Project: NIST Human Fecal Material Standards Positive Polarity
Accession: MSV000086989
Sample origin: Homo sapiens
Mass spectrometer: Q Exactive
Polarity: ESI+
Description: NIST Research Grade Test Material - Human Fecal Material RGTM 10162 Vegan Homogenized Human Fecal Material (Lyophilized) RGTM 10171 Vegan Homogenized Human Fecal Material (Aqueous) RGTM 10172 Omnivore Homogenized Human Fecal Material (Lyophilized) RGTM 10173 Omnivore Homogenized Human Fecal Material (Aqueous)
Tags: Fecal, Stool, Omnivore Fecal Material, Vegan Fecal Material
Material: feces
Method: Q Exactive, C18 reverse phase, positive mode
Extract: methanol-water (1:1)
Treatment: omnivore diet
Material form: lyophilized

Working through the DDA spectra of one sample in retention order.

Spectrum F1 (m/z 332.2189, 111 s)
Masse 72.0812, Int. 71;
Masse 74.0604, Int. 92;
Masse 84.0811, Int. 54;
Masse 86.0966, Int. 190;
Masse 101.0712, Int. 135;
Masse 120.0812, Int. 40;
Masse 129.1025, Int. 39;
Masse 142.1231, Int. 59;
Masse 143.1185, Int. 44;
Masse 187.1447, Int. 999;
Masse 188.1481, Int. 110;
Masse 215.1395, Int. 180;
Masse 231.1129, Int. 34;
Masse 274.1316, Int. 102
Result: Ion C15H30N3O5+, likely [M+H]+ of C15H29N3O5; structure open. Class: Carboxylic acids and derivatives. Confidence 0.98.
Ranked candidates for C15H29N3O5 [M+H]+: Thr-Leu-Val, CC(C)CC(NC(=O)C(N)C(C)O)C(=O)NC(C(=O)O)C(C)C: 16%; Thr-Ile-Val, CCC(C)C(NC(=O)C(N)C(C)O)C(=O)NC(C(=O)O)C(C)C: 11%; not listed: 73%
Peak assignments: 72.0812: C4H10N+; 74.0604: C3H8NO+; 84.0811: C5H10N+; 86.0966: C5H12N+; 101.0712: C4H9N2O+; 142.1231: C8H16NO+; 143.1185: C7H15N2O+; 187.1447: C9H19N2O2+; 215.1395: C10H19N2O3+

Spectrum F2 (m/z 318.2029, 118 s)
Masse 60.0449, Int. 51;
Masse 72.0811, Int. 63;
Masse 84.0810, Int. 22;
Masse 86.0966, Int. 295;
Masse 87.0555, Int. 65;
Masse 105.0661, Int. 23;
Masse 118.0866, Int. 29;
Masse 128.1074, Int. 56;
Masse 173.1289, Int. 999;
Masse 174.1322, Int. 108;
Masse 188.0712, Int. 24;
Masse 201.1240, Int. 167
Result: Ion C14H28N3O5+, likely [M+H]+ of C14H27N3O5; structure open. Confidence 1.00.
Ranked candidates for C14H27N3O5 [M+H]+: Ser-Ile-Val, CCC(C)C(NC(=O)C(N)CO)C(=O)NC(C(=O)O)C(C)C: 35%; Ser-Leu-Val, CC(C)CC(NC(=O)C(N)CO)C(=O)NC(C(=O)O)C(C)C: 11%; not listed: 54%
Peak assignments: 60.0449: C2H6NO+; 72.0811: C4H10N+; 86.0966: C5H12N+; 87.0555: C3H7N2O+; 128.1074: C7H14NO+; 173.1289: C8H17N2O2+; 201.1240: C9H17N2O3+

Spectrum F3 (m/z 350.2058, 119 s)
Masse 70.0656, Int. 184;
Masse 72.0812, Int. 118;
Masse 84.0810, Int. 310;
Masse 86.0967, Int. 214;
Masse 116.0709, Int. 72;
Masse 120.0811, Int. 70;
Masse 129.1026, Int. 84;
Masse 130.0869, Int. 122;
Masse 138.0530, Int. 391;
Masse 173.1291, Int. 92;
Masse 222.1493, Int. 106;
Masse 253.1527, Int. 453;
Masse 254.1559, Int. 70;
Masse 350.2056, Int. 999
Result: Ion C16H29N3NaO4+, likely [M+Na]+ of C16H29N3O4; structure open. Confidence 0.91.
Peak assignments: 70.0656: C4H8N+; 72.0812: C4H10N+; 84.0810: C5H10N+; 86.0967: C5H12N+; 116.0709: C5H10NO2+; 120.0811: C8H10N+; 129.1026: C6H13N2O+; 130.0869: C6H12NO2+; 138.0530: C5H9NNaO2+; 173.1291: C8H17N2O2+; 222.1493: C13H20NO2+; 253.1527: C11H22N2NaO3+ (C5H7NO lost); 350.2056: C16H29N3NaO4+ precursor

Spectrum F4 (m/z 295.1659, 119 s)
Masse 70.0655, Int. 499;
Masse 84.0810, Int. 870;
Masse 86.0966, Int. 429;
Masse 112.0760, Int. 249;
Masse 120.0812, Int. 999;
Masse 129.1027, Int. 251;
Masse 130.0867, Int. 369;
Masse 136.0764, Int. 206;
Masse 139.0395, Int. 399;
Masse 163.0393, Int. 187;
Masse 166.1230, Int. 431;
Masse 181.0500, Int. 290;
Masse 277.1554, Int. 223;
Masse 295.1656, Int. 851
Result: Tentative composition C15H23N2O4+. Confidence 0.69.
Peak assignments: 70.0655: C4H8N+; 84.0810: C5H10N+; 86.0966: C5H12N+; 112.0760: C6H10NO+; 120.0812: C8H10N+; 129.1027: C6H13N2O+; 130.0867: C6H12NO2+; 136.0764: C8H10NO+; 139.0395: C7H7O3+; 163.0393: C9H7O3+; 166.1230: C10H16NO+; 181.0500: C9H9O4+; 277.1554: C15H21N2O3+ (H2O lost); 295.1656: C15H23N2O4+ precursor

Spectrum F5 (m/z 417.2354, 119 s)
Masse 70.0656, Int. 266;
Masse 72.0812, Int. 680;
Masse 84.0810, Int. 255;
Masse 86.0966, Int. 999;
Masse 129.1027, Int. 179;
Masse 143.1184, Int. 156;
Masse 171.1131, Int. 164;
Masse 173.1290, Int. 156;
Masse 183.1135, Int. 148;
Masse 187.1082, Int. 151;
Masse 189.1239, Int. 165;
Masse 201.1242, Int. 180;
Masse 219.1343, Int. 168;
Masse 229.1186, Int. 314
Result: Ion C18H33N4O7+, likely [M+H]+ of C18H32N4O7; structure open. Class: Polypeptides. Confidence 0.95.
Peak assignments: 70.0656: C4H8N+; 72.0812: C4H10N+; 84.0810: C5H10N+; 86.0966: C5H12N+; 129.1027: C6H13N2O+; 143.1184: C7H15N2O+; 171.1131: C8H15N2O2+; 173.1290: C8H17N2O2+; 183.1135: C9H15N2O2+; 187.1082: C8H15N2O3+; 189.1239: C8H17N2O3+; 201.1242: C9H17N2O3+; 219.1343: C9H19N2O4+; 229.1186: C10H17N2O4+

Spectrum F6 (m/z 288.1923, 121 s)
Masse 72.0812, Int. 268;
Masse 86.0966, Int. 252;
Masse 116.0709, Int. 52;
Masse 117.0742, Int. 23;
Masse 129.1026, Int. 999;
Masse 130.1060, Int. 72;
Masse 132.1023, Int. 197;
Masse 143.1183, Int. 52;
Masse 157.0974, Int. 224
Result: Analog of ValylIsoleucine (CCC(C)C(NC(=O)C(N)C(C)C)C(=O)O); mass difference +57.0215, +C2H3NO. Likely C13H25N3O4, observed as [M+H]+. The formula is firmer than the structure.
Peak assignments: 72.0812: C4H10N+; 86.0966: C5H12N+; 116.0709: C5H10NO2+; 129.1026: C6H13N2O+; 132.1023: C6H14NO2+; 143.1183: C7H15N2O+

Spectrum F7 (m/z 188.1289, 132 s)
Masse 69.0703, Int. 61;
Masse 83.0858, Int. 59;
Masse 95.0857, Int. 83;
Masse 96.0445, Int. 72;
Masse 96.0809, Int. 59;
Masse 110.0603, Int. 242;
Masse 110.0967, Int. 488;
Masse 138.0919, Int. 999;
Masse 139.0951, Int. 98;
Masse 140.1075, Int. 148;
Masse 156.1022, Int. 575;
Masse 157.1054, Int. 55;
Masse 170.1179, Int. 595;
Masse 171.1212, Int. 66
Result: Ion C9H18NO3+, likely [M+H]+ of C9H17NO3; structure open. Confidence 0.99.
Peak assignments: 69.0703: C5H9+; 83.0858: C6H11+; 95.0857: C7H11+ (C2H7NO3 lost); 96.0445: C5H6NO+ (C4H12O2 lost); 96.0809: C6H10N+ (C3H8O3 lost); 110.0603: C6H8NO+ (C3H10O2 lost); 110.0967: C7H12N+ (C2H6O3 lost); 138.0919: C8H12NO+ (CH6O2 lost); 140.1075: C8H14NO+ (CH4O2 lost); 156.1022: C8H14NO2+ (CH4O lost); 170.1179: C9H16NO2+ (H2O lost)

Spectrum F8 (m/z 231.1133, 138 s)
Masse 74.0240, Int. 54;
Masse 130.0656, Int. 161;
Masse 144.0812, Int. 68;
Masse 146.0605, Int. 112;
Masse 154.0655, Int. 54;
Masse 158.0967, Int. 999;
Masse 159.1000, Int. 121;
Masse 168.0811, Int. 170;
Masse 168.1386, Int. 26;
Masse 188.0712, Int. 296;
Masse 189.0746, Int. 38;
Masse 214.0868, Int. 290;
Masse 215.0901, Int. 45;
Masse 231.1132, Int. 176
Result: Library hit: Tetrahydroharman-3-carboxylic acid; C13H14N2O2; [M+H]+; CC1NC(C(=O)O)Cc2c1[nH]c1ccccc21.
Peak assignments: 74.0240: C2H4NO2+; 130.0656: C9H8N+ indolylmethyl (quinolinium); 144.0812: C10H10N+ (C3H5NO2 lost); 146.0605: C9H8NO+ (C4H7NO lost); 154.0655: C11H8N+ (C2H7NO2 lost); 158.0967: C11H12N+ (C2H3NO2 lost); 168.0811: C12H10N+ (CH5NO2 lost); 188.0712: C11H10NO2+ (C2H5N lost); 214.0868: C13H12NO2+ (NH3 lost); 231.1132: C13H15N2O2+ precursor

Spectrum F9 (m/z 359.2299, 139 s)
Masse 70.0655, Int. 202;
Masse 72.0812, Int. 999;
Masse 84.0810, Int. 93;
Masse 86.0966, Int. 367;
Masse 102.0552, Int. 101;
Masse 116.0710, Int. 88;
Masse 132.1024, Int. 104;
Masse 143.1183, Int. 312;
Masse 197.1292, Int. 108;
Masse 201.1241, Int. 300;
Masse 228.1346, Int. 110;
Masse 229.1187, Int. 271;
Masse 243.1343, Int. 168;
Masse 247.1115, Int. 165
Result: Ion C16H31N4O5+, likely [M+H]+ of C16H30N4O5; structure open. Confidence 0.94.
Peak assignments: 70.0655: C4H8N+; 72.0812: C4H10N+; 84.0810: C5H10N+; 86.0966: C5H12N+; 102.0552: C4H8NO2+; 116.0710: C5H10NO2+; 132.1024: C6H14NO2+; 143.1183: C7H15N2O+; 197.1292: C10H17N2O2+; 201.1241: C9H17N2O3+; 228.1346: C10H18N3O3+; 229.1187: C10H17N2O4+; 243.1343: C11H19N2O4+

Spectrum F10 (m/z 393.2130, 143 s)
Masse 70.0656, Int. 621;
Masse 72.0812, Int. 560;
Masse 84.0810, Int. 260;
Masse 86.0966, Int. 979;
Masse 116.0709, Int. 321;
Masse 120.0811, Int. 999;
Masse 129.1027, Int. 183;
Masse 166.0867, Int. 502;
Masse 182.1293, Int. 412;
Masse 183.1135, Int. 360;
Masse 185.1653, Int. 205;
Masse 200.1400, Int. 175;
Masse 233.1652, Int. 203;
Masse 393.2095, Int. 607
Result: Unassigned.

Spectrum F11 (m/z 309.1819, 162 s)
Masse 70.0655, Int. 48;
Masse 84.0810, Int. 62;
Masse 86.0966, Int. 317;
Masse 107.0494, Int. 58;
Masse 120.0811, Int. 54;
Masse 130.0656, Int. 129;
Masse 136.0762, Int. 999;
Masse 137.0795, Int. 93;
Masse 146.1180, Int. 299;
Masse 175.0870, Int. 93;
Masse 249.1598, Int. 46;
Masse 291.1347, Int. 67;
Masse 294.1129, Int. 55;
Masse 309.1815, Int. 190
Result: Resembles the [M+H]+ spectrum of H-Tyr-Leu-OH (CC(C)CC(NC(=O)C(N)Cc1ccc(O)cc1)C(=O)O, m/z 295.1652); the precursor differs by +CH2. Formula C16H24N2O4, [M+H]+. Treat the relationship as a lead only.
Peak assignments: 70.0655: C4H8N+; 84.0810: C5H10N+; 86.0966: C5H12N+; 120.0811: C8H10N+; 136.0762: C8H10NO+; 146.1180: C7H16NO2+; 249.1598: C14H21N2O2+ (C2H4O2 lost); 309.1815: C16H25N2O4+ precursor

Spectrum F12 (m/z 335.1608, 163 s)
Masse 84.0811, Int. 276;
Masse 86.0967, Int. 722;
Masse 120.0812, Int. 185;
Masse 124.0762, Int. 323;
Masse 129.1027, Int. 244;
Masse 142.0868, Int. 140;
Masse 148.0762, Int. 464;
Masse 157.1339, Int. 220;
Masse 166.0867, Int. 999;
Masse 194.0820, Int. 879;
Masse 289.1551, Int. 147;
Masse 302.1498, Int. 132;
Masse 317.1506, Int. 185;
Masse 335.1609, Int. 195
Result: Ion C17H23N2O5+, likely [M+H]+ of C17H22N2O5; structure open. Confidence 0.73.
Peak assignments: 84.0811: C5H10N+; 86.0967: C5H12N+; 120.0812: C8H10N+; 124.0762: C7H10NO+; 129.1027: C6H13N2O+; 142.0868: C7H12NO2+; 148.0762: C9H10NO+; 157.1339: C8H17N2O+; 166.0867: C9H12NO2+; 194.0820: C10H12NO3+; 289.1551: C16H21N2O3+ (CH2O2 lost); 317.1506: C17H21N2O4+ (H2O lost); 335.1609: C17H23N2O5+ precursor

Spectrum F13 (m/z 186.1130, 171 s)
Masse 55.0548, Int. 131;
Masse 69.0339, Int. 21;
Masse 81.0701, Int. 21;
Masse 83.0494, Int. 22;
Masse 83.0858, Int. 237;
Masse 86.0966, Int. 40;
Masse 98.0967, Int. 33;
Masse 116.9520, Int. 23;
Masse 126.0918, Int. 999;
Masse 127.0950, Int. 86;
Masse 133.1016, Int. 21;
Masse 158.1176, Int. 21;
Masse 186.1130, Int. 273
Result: Ion C9H16NO3+, likely [M+H]+ of C9H15NO3; structure open. Confidence 0.93.
Peak assignments: 55.0548: C4H7+; 83.0858: C6H11+; 86.0966: C5H12N+; 126.0918: C7H12NO+ (C2H4O2 lost); 186.1130: C9H16NO3+ precursor

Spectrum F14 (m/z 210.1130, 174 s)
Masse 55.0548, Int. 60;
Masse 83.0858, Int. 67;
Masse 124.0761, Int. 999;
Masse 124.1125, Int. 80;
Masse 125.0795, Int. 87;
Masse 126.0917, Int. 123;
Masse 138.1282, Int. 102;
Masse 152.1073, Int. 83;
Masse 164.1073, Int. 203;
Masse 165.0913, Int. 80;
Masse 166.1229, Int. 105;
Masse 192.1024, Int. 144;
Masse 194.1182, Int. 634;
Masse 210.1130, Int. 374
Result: Ion formula C11H16NO3+; adduct and structure open. Confidence 0.99.
Peak assignments: 55.0548: C4H7+; 83.0858: C6H11+; 124.0761: C7H10NO+ (C4H6O2 lost); 124.1125: C8H14N+ (C3H2O3 lost); 126.0917: C7H12NO+ (C4H4O2 lost); 138.1282: C9H16N+ (C2O3 lost); 152.1073: C9H14NO+ (C2H2O2 lost); 164.1073: C10H14NO+ (CH2O2 lost); 165.0913: C10H13O2+ (CH3NO lost); 166.1229: C10H16NO+ (CO2 lost); 192.1024: C11H14NO2+ (H2O lost); 210.1130: C11H16NO3+ precursor

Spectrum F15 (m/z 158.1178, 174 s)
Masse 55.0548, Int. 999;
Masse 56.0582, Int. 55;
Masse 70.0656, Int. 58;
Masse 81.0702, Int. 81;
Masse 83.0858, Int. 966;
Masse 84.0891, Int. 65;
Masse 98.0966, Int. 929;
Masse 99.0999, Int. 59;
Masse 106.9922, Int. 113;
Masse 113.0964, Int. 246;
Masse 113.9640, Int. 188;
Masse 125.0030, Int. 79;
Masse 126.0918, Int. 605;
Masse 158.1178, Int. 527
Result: Ion C8H16NO2+, likely [M+H]+ of C8H15NO2; structure open. Confidence 0.85.
Peak assignments: 55.0548: C4H7+; 70.0656: C4H8N+ (C4H8O2 lost); 81.0702: C6H9+ (C2H7NO2 lost); 83.0858: C6H11+ (C2H5NO2 lost); 98.0966: C6H12N+ (C2H4O2 lost); 113.0964: C7H13O+ (CH3NO lost); 126.0918: C7H12NO+ (CH4O lost); 158.1178: C8H16NO2+ precursor

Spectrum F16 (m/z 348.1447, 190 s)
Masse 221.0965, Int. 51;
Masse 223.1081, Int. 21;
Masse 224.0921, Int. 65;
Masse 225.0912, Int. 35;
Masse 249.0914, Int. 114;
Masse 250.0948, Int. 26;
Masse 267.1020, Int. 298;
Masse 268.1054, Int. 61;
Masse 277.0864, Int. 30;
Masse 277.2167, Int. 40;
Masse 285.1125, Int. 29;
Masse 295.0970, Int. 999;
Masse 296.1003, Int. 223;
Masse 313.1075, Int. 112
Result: Ion C18H22NO6+, likely [M+NH4]+ of C18H18O6; structure open. Confidence 0.99.
Ranked candidates for C18H18O6 [M+NH4]+: O=C(O)CCc1ccc(O)c(-c2cc(CCC(=O)O)ccc2O)c1: 21%; 2,2-bis(3-hydroxyphenyl)hexanedioic acid, O=C(O)CCCC(C(=O)O)(c1cccc(O)c1)c1cccc(O)c1: 5%; not listed: 74%
Peak assignments: 221.0965: C16H13O+; 224.0921: C11H14NO4+; 249.0914: C17H13O2+ (CH9NO4 lost); 267.1020: C17H15O3+ (CH7NO3 lost); 295.0970: C18H15O4+ (2 H2O + NH3 lost); 313.1075: C18H17O5+ (H2O + NH3 lost)

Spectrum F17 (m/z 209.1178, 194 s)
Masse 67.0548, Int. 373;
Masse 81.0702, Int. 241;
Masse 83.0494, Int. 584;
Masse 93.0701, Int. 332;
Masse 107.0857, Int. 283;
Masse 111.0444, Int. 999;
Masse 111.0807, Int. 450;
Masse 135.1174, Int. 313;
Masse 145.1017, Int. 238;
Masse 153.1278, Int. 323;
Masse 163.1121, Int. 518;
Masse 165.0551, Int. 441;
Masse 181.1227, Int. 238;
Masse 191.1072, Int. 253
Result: Ion formula C12H17O3+; adduct and structure open. Possibly formed in the source. Confidence 1.00.
Peak assignments: 67.0548: C5H7+; 81.0702: C6H9+; 83.0494: C5H7O+; 93.0701: C7H9+; 107.0857: C8H11+; 111.0444: C6H7O2+ (C6H10O lost); 111.0807: C7H11O+ (C5H6O2 lost); 135.1174: C10H15+ (C2H2O3 lost); 145.1017: C11H13+ (CH2O2 + H2O lost); 153.1278: C10H17O+ (C2O2 lost); 163.1121: C11H15O+ (CH2O2 lost); 165.0551: C9H9O3+ (C3H8 lost); 181.1227: C11H17O2+ (CO lost); 191.1072: C12H15O2+ (H2O lost)

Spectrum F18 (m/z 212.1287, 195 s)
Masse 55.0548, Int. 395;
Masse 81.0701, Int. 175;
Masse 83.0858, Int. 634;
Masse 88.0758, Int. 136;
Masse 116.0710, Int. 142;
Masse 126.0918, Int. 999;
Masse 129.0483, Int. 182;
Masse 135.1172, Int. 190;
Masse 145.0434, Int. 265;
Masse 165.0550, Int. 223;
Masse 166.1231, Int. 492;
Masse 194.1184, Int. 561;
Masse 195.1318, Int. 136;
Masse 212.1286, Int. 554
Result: Ion formula C11H18NO3+; adduct and structure open. Confidence 1.00.
Peak assignments: 55.0548: C4H7+; 81.0701: C6H9+; 83.0858: C6H11+; 88.0758: C4H10NO+; 116.0710: C5H10NO2+ (C6H8O lost); 126.0918: C7H12NO+ (C4H6O2 lost); 135.1172: C10H15+ (CH3NO3 lost); 166.1231: C10H16NO+ (CH2O2 lost); 194.1184: C11H16NO2+ (H2O lost); 212.1286: C11H18NO3+ precursor

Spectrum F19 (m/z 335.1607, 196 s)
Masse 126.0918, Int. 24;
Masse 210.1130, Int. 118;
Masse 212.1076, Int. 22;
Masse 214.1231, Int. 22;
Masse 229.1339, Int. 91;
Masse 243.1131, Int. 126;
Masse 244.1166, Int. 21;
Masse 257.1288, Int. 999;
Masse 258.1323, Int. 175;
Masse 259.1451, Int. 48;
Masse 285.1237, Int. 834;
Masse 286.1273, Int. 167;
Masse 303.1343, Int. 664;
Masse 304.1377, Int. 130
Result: Ion C17H23N2O5+, likely [M+H]+ of C17H22N2O5; structure open. Confidence 0.99.
Peak assignments: 210.1130: C11H16NO3+; 229.1339: C14H17N2O+; 243.1131: C14H15N2O2+ (C3H8O3 lost); 257.1288: C15H17N2O2+ (C2H6O3 lost); 259.1451: C15H19N2O2+ (C2H4O3 lost); 285.1237: C16H17N2O3+ (CH6O2 lost); 303.1343: C16H19N2O4+ (CH4O lost)

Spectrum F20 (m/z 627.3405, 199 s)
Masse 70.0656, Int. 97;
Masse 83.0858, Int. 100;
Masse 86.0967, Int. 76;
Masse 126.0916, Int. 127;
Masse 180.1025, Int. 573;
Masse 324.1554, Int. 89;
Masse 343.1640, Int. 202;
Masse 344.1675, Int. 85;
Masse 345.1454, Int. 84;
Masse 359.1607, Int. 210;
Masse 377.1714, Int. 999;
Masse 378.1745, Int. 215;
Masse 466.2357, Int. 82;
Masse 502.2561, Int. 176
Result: Ion C33H47N4O8+, likely [M+H]+ of C33H46N4O8; structure open. Class: Tetrapyrroles and derivatives. Confidence 0.95.
Peak assignments: 70.0656: C4H8N+; 83.0858: C6H11+; 86.0967: C5H12N+; 126.0916: C7H12NO+; 180.1025: C10H14NO2+; 324.1554: C15H22N3O5+; 343.1640: C16H25NO7+•; 345.1454: C18H21N2O5+; 359.1607: C19H23N2O5+; 377.1714: C19H25N2O6+; 466.2357: C26H32N3O5+; 502.2561: C26H36N3O7+
